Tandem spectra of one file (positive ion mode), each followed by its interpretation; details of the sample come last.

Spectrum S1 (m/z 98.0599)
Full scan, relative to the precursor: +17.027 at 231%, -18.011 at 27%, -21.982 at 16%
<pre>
pic 70.065 intensité 100 = C4H8N+
pic 98.060 intensité 39 = C5H8NO+ precursor
pic 71.978 intensité 21
pic 52.937 intensité 20
</pre>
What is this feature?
The ion is C5H8NO+. RT 18.7 min. Collision energy 50.
Ranked candidates for C5H9NO2 [M+H-H2O]+: Proline, O=C(O)C1CCCN1 14%; something else 86%

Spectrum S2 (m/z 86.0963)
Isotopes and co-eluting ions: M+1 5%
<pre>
pic 86.096 intensité 100 = C5H12N+ precursor
pic 44.049 intensité 32 = C2H6N+
pic 69.070 intensité 11 = C5H9+
pic 41.038 intensité 10 = C3H5+
pic 43.054 intensité 9 = C3H7+
pic 57.057 intensité 2
pic 42.034 intensité 2 = C2H4N+
pic 58.065 intensité 1
</pre>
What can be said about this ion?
The ion is C5H12N+. RT 18.7 min. Collision energy 50.

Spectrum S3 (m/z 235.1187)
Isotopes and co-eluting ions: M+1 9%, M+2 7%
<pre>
pic 110.071 intensité 100 = C5H8N3+ histidine immonium
pic 235.119 intensité 67 = C11H15N4O2+ precursor
pic 70.065 intensité 35 = C4H8N+ pyrrolinium (proline/pyrrolidine immonium)
pic 82.053 intensité 18
pic 200.874 intensité 13
</pre>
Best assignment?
C11H14N4O2, seen as [M+H]+; assigned to Cyclo(his-pro), O=C1C(Cc2cnc[nH]2)N=C(O)C2CCCN12. Class: Carboxylic acids and derivatives. RT 18.7 min. Collision energy 50.
Ranked candidates for C11H14N4O2 [M+H]+: Cyclo(his-pro), O=C1C(Cc2cnc[nH]2)N=C(O)C2CCCN12 96%; something else 4%

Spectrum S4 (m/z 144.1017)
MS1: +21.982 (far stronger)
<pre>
pic 98.096 intensité 100 = C6H12N+
pic 70.065 intensité 45 = C4H8N+
pic 98.060 intensité 35 = C5H8NO+
pic 144.102 intensité 22 = C7H14NO2+ precursor
</pre>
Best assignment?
The ion is C7H14NO2+. RT 18.7 min. Collision energy 50.

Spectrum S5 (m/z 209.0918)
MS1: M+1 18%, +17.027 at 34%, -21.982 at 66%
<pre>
pic 70.065 intensité 100 = C4H8N+
pic 84.045 intensité 42 = C4H6NO+
pic 125.071 intensité 26 = C6H9N2O+
pic 181.097 intensité 24 = C9H13N2O2+
pic 130.944 intensité 19
</pre>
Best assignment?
The ion is C10H13N2O3+. Class: Carboxylic acids and derivatives. RT 18.7 min. Collision energy 50.
Ranked candidates for C10H14N2O4 [M+H-H2O]+: PyroGlu-Pro, O=C1CCC(C(=O)N2CCCC2C(=O)O)N1 15%; something else 85%

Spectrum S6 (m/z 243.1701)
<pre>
pic 98.096 intensité 100 = C6H12N+
pic 84.081 intensité 59 = C5H10N+
pic 86.097 intensité 49 = C5H12N+
pic 98.060 intensité 23 = C5H8NO+
pic 226.163 intensité 20
pic 150.183 intensité 17
pic 84.045 intensité 17 = C4H6NO+
pic 197.128 intensité 16 = C10H17N2O2+
pic 60.940 intensité 16
</pre>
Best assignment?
The ion is C12H23N2O3+. RT 18.7 min. Collision energy 50.

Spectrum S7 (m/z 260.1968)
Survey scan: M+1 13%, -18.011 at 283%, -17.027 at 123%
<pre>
pic 84.081 intensité 100 = C5H10N+
pic 130.087 intensité 31 = C6H12NO2+
pic 147.112 intensité 23 = C6H15N2O2+
pic 183.222 intensité 21
</pre>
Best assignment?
Likely formula C12H25N3O3 ([M+H]+, ion C12H26N3O3+). Class: Carboxylic acids and derivatives. RT 18.7 min. Collision energy 50.

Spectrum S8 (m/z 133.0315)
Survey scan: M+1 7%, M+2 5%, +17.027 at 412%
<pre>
pic 87.026 intensité 100 = C4H7S+
pic 61.011 intensité 87 = C2H5S+
pic 133.032 intensité 30 = C5H9O2S+ precursor
pic 44.979 intensité 28 = CHS+
pic 58.995 intensité 17 = C2H3S+
pic 85.029 intensité 15 = C4H5O2+
pic 87.100 intensité 13
pic 85.011 intensité 8 = C4H5S+
pic 74.990 intensité 8 = C2H3OS+
pic 57.033 intensité 7 = C3H5O+
</pre>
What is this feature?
The ion is C5H9O2S+. RT 18.7 min. Collision energy 50.

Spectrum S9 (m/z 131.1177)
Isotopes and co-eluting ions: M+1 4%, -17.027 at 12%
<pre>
pic 86.096 intensité 100 = C5H12N+
pic 69.070 intensité 79 = C5H9+
pic 103.054 intensité 40
pic 58.029 intensité 37 = C2H4NO+
pic 114.092 intensité 35 = C6H12NO+
pic 85.084 intensité 28
pic 46.029 intensité 24 = CH4NO+
pic 131.117 intensité 20 = C6H15N2O+ precursor
</pre>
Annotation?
Likely formula C6H14N2O ([M+H]+, ion C6H15N2O+). Class: Carboxylic acids and derivatives. RT 18.7 min. Collision energy 50.
Ranked candidates for C6H14N2O [M+H]+: N-(5-aminopentyl)formamide, NCCCCCNC=O 45%; something else 55%

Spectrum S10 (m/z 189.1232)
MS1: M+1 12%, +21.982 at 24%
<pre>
pic 86.096 intensité 100 = C5H12N+
pic 72.081 intensité 80 = C4H10N+
pic 44.050 intensité 47 = C2H6N+
pic 119.955 intensité 37
</pre>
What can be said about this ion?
Likely formula C8H16N2O3 ([M+H]+, ion C8H17N2O3+). Class: Carboxylic acids and derivatives. RT 18.7 min. Collision energy 50.

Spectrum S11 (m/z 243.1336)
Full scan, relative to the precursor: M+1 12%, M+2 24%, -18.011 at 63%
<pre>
pic 98.096 intensité 100 = C6H12N+
pic 84.081 intensité 44 = C5H10N+
pic 98.060 intensité 31 = C5H8NO+
pic 86.097 intensité 22 = C5H12N+
pic 84.045 intensité 15 = C4H6NO+
</pre>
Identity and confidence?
The ion is C11H19N2O4+. RT 18.7 min. Collision energy 50.

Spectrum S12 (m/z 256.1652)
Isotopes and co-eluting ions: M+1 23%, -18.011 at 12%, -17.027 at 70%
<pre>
pic 211.143 intensité 100 = C11H19N2O2+
pic 84.081 intensité 73 = C5H10N+
pic 112.076 intensité 69 = C6H10NO+
pic 197.129 intensité 58 = C10H17N2O2+
pic 72.081 intensité 54 = C4H10N+
pic 106.927 intensité 52
pic 127.087 intensité 49 = C6H11N2O+
</pre>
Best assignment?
The ion is C12H22N3O3+. Class: Carboxylic acids and derivatives. RT 18.7 min. Collision energy 50.

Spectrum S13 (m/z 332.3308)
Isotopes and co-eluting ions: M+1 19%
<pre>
pic 91.054 intensité 100 = C7H7+
pic 332.331 intensité 43 = C23H42N+ precursor
pic 58.065 intensité 39 = C3H8N+
pic 240.268 intensité 26 = C16H34N+
</pre>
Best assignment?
Benzyl-dimethyl-tetradecylammonium, CCCCCCCCCCCCCC[N+](C)(C)Cc1ccccc1 or a close isomer (C23H42N, [M]+). Class: Benzene and substituted derivatives. RT 18.7 min. Collision energy 50.
Ranked candidates for C23H42N [M]+: Benzyl-dimethyl-tetradecylammonium, CCCCCCCCCCCCCC[N+](C)(C)Cc1ccccc1 97%; something else 3%

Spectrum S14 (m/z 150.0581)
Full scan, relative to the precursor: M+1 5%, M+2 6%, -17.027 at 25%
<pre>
pic 56.049 intensité 100 = C3H6N+
pic 61.011 intensité 66 = C2H5S+
pic 104.053 intensité 28 = C4H10NS+
pic 133.032 intensité 23 = C5H9O2S+
pic 87.026 intensité 14 = C4H7S+
pic 102.055 intensité 11 = C4H8NO2+
pic 78.889 intensité 7
pic 62.916 intensité 7
</pre>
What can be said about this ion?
Neutral formula C5H11NO2S ([M+H]+); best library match Methionine, SMILES C(=O)(O)C(N)CCSC. (Organic acids and derivatives / Carboxylic acids and derivatives). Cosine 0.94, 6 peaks. RT 18.7 min. Collision energy 50.

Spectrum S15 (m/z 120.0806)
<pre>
pic 120.081 intensité 100 = C8H10N+ precursor
pic 103.054 intensité 52 = C8H7+
pic 56.049 intensité 8 = C3H6N+
pic 93.070 intensité 8 = C7H9+
pic 74.060 intensité 8
pic 91.054 intensité 6 = C7H7+
pic 77.039 intensité 4 = C6H5+
pic 105.045 intensité 2
pic 95.049 intensité 2
pic 102.054 intensité 1
pic 42.034 intensité 1
pic 102.990 intensité 1
</pre>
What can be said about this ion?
The ion is C8H10N+. May be an in-source fragment. RT 18.7 min. Collision energy 50.

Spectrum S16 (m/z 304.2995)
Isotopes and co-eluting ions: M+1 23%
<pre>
pic 91.054 intensité 100 = C7H7+
pic 304.300 intensité 37 = C21H38N+ precursor
pic 58.065 intensité 37 = C3H8N+
pic 212.237 intensité 23 = C14H30N+
pic 270.063 intensité 2
</pre>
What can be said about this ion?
Benzododecinium, CCCCCCCCCCCC[N+](C)(C)Cc1ccccc1 or a close isomer (C21H38N, [M]+). Class: Benzene and substituted derivatives. RT 18.7 min. Collision energy 50.
Ranked candidates for C21H38N [M]+: Benzododecinium, CCCCCCCCCCCC[N+](C)(C)Cc1ccccc1 97%; something else 3%

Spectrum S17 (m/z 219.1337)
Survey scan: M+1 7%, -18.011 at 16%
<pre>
pic 60.044 intensité 100 = C2H6NO+
pic 74.060 intensité 87 = C3H8NO+
pic 86.096 intensité 43 = C5H12N+
pic 61.901 intensité 35
pic 148.849 intensité 32
</pre>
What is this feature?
Likely formula C9H18N2O4 ([M+H]+, ion C9H19N2O4+). Class: Carboxylic acids and derivatives. RT 18.7 min. Collision energy 50.

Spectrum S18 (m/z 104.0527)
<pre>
pic 56.049 intensité 100 = C3H6N+
pic 61.010 intensité 77 = C2H5S+
pic 58.065 intensité 6 = C3H8N+
</pre>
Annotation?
The ion is C4H10NS+. May be an in-source fragment. RT 18.7 min. Collision energy 50.

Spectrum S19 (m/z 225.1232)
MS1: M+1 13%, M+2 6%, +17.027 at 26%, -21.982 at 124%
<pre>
pic 84.044 intensité 100 = C4H6NO+
pic 86.096 intensité 85 = C5H12N+
pic 111.055 intensité 60 = C5H7N2O+
pic 151.157 intensité 37
</pre>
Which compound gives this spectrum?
The ion is C11H17N2O3+. RT 18.7 min. Collision energy 50.
Ranked candidates for C11H18N2O4 [M+H-H2O]+: Pyroglutamylleucine, CC(C)CC(NC(=O)C1CCC(=O)N1)C(=O)O 14%; something else 86%

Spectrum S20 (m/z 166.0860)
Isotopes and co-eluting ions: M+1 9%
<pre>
pic 120.081 intensité 100 = C8H10N+
pic 103.054 intensité 16 = C8H7+
pic 107.049 intensité 3 = C7H7O+
pic 131.049 intensité 2 = C9H7O+
</pre>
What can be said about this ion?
C9H11NO2, seen as [M+H]+. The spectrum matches Phenylalanine, NC(Cc1ccccc1)C(=O)O (MSI level 2). Belongs to Organic acids and derivatives / Carboxylic acids and derivatives. RT 18.7 min. Collision energy 50.

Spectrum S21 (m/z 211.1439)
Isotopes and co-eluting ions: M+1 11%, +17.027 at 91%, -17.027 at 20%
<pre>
pic 70.065 intensité 100 = C4H8N+
pic 98.060 intensité 85 = C5H8NO+
pic 211.145 intensité 18 = C11H19N2O2+ precursor
pic 86.096 intensité 15 = C5H12N+
pic 56.049 intensité 14 = C3H6N+
pic 182.197 intensité 14
pic 84.044 intensité 14 = C4H6NO+
pic 150.191 intensité 13
pic 151.147 intensité 12
</pre>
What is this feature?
The ion is C11H19N2O2+. Class: Carboxylic acids and derivatives. RT 18.7 min. Collision energy 50.

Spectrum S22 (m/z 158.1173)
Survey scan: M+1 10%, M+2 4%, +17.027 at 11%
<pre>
pic 112.112 intensité 100 = C7H14N+
pic 158.117 intensité 29 = C8H16NO2+ precursor
pic 56.049 intensité 25 = C3H6N+
pic 69.070 intensité 22 = C5H9+
pic 70.065 intensité 19 = C4H8N+
pic 125.964 intensité 17
</pre>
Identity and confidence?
Likely formula C8H15NO2 ([M+H]+, ion C8H16NO2+). Class: Carboxylic acids and derivatives. RT 18.7 min. Collision energy 50.

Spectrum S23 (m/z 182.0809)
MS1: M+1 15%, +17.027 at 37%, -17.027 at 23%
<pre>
pic 91.054 intensité 100 = C7H7+
pic 109.077 intensité 90
pic 123.044 intensité 89 = C7H7O2+
pic 136.076 intensité 86 = C8H10NO+
pic 68.919 intensité 73
</pre>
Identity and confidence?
Likely formula C9H11NO3 ([M+H]+, ion C9H12NO3+). RT 18.7 min. Collision energy 50.
Ranked candidates for C9H11NO3 [M+H]+: Tyrosine, NC(Cc1ccc(O)cc1)C(=O)O 37%; 3-Hydroxyphenylalanine, NC(Cc1cccc(O)c1)C(=O)O 7%; something else 56%

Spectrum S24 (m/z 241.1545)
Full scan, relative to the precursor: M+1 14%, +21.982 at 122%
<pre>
pic 72.081 intensité 100 = C4H10N+
pic 86.096 intensité 50 = C5H12N+
pic 82.065 intensité 43 = C5H8N+
pic 70.065 intensité 25 = C4H8N+
pic 55.054 intensité 22 = C4H7+
pic 124.952 intensité 21
</pre>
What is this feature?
The ion is C12H21N2O3+. Class: Carboxylic acids and derivatives. RT 18.7 min. Collision energy 50.

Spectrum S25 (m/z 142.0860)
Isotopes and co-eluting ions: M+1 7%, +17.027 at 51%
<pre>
pic 70.065 intensité 100 = C4H8N+
pic 142.086 intensité 57 = C7H12NO2+ precursor
pic 96.081 intensité 31 = C6H10N+
pic 75.917 intensité 15
</pre>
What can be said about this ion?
The ion is C7H12NO2+. RT 18.7 min. Collision energy 50.

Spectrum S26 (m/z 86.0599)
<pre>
pic 44.049 intensité 100 = C2H6N+
pic 41.038 intensité 35 = C3H5+
pic 69.070 intensité 35
pic 43.054 intensité 28 = C3H7+
pic 86.060 intensité 12 = C4H8NO+ precursor
pic 57.057 intensité 5
pic 58.065 intensité 5 = C3H8N+
pic 68.049 intensité 3
pic 42.034 intensité 3
</pre>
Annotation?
Likely formula C4H7NO ([M+H]+, ion C4H8NO+). RT 18.7 min. Collision energy 50.
Ranked candidates for C4H7NO [M+H]+: pyrrolidin-3-one, O=C1CCNC1 10%; 2-methylazetidin-3-one, CC1NCC1=O 3%; something else 87%

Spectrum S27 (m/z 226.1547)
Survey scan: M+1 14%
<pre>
pic 209.129 intensité 100 = C11H17N2O2+
pic 70.065 intensité 86 = C4H8N+
pic 125.071 intensité 78 = C6H9N2O+
pic 154.074 intensité 30 = C7H10N2O2+•
pic 181.132 intensité 23
pic 84.080 intensité 23 = C5H10N+
</pre>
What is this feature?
Likely formula C11H19N3O2 ([M+H]+, ion C11H20N3O2+). Class: Carboxylic acids and derivatives. RT 18.7 min. Collision energy 50.
Ranked candidates for C11H19N3O2 [M+H]+: NCCCCC1NC(=O)C2CCCN2C1=O 30%; something else 70%

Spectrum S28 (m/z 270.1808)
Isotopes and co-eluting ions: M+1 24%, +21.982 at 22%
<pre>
pic 225.160 intensité 100 = C12H21N2O2+
pic 112.076 intensité 66 = C6H10NO+
pic 84.081 intensité 56 = C5H10N+
pic 211.144 intensité 47 = C11H19N2O2+
pic 113.107 intensité 46 = C6H13N2+
pic 86.096 intensité 41 = C5H12N+
pic 75.997 intensité 30
pic 197.165 intensité 27 = C11H21N2O+
pic 143.013 intensité 27
</pre>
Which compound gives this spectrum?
The ion is C13H24N3O3+. Class: Carboxylic acids and derivatives. RT 18.7 min. Collision energy 50.

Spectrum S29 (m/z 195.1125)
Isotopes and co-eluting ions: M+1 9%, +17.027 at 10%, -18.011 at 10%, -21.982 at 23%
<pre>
pic 70.065 intensité 100 = C4H8N+
pic 195.113 intensité 87 = C10H15N2O2+ precursor
pic 98.060 intensité 68 = C5H8NO+
pic 142.075 intensité 21
</pre>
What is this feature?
The ion is C10H15N2O2+. RT 18.8 min. Collision energy 50.

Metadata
Source: Escherichia coli
Acquired on: Thermo Orbitrap Exploris 240
Time: 2 h
Material: culture supernatant
Strain: clinical isolate
Treatment: untreated growth control
Run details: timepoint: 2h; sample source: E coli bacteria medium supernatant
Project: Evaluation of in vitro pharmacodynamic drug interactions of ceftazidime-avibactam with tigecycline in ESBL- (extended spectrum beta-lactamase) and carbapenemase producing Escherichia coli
